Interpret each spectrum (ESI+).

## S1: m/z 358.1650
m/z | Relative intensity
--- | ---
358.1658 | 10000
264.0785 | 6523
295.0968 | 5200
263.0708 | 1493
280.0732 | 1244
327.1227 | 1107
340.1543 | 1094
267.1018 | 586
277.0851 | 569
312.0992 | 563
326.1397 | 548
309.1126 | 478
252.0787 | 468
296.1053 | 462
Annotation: Ion formula C20H24NO5+; adduct and structure open. Confidence 1.00.
Peak assignments: m/z 263.0708 C17H11O3+ loss of C3H13NO2; m/z 264.0785 C17H12O3+•; m/z 267.1018 C17H15O3+ loss of C3H9NO2; m/z 280.0732 C17H12O4+•; m/z 295.0968 C18H15O4+ loss of C2H9NO; m/z 309.1126 C19H17O4+ loss of CH7NO; m/z 326.1397 C19H20NO4+ loss of CH4O; m/z 327.1227 C19H19O5+ loss of CH5N; m/z 340.1543 C20H22NO4+ loss of H2O; m/z 358.1658 precursor

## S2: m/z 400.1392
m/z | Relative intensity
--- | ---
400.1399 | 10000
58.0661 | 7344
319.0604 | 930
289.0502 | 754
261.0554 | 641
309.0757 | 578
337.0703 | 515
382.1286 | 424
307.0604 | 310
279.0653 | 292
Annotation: Ion formula C21H22NO7+; adduct and structure open. Confidence 0.98.
Candidates, with the chance of each: CN(C)CCc1cc2c(cc1C(O)C1OC(=O)c3c1ccc1c3OCO1)OCO2 as [M+H]+: 0.11; C[N+]1(C)CCc2cc3c(cc2C1C(O)c1ccc2c(c1C(=O)O)OCO2)OCO3 as [M]+ (in silico): 0.10; adlumidiceine, CN(C)CCc1cc2c(cc1CC(=O)c1ccc3c(c1C(=O)O)OCO3)OCO2 as [M+H]+: 0.06; CN(C)CCc1cc2c(cc1C1OC(=O)c3c(ccc4c3OCO4)C1O)OCO2 as [M+H]+ (in silico): 0.04; not listed: 0.69
Peak assignments: m/z 58.0661 C3H8N+; m/z 307.0604 C18H11O5+ loss of C3H11NO2; m/z 309.0757 C18H13O5+ loss of C3H9NO2; m/z 319.0604 C19H11O5+ loss of C2H11NO2; m/z 337.0703 C19H13O6+ loss of C2H9NO; m/z 382.1286 C21H20NO6+ loss of H2O; m/z 400.1399 precursor

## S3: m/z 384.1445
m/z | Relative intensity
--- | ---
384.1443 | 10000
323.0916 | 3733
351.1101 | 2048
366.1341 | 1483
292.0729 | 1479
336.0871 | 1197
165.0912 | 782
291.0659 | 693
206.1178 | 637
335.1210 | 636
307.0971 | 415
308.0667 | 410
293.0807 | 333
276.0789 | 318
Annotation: Ion C21H22NO6+, likely [M+H]+ of C21H21NO6; structure open. Confidence 0.96.
Candidates for C21H21NO6 [M+H]+, with the chance of each: Adlumine, COc1cc2c(cc1OC)C(C1OC(=O)c3c1ccc1c3OCO1)N(C)CC2: 0.30; Yenhusomidine, COc1cc2c(cc1OC)C1(C(=O)c3ccc4c(c3C1O)OCO4)N(C)CC2: 0.12; COc1cc2c(cc1OC)C1(Cc3cc(O)c4c(c3C1=O)OCO4)N(C)CC2 (in silico): 0.03; not listed: 0.55
Peak assignments: m/z 165.0912 C10H13O2+; m/z 206.1178 C12H16NO2+; m/z 291.0659 C18H11O4+ loss of C3H11NO2; m/z 292.0729 C18H12O4+•; m/z 293.0807 C18H13O4+ loss of C3H9NO2; m/z 307.0971 C19H15O4+ loss of C2H7NO2; m/z 323.0916 C19H15O5+ loss of C2H7NO; m/z 336.0871 C19H14NO5+ loss of C2H8O; m/z 351.1101 C20H17NO5+•; m/z 366.1341 C21H20NO5+ loss of H2O; m/z 384.1443 precursor
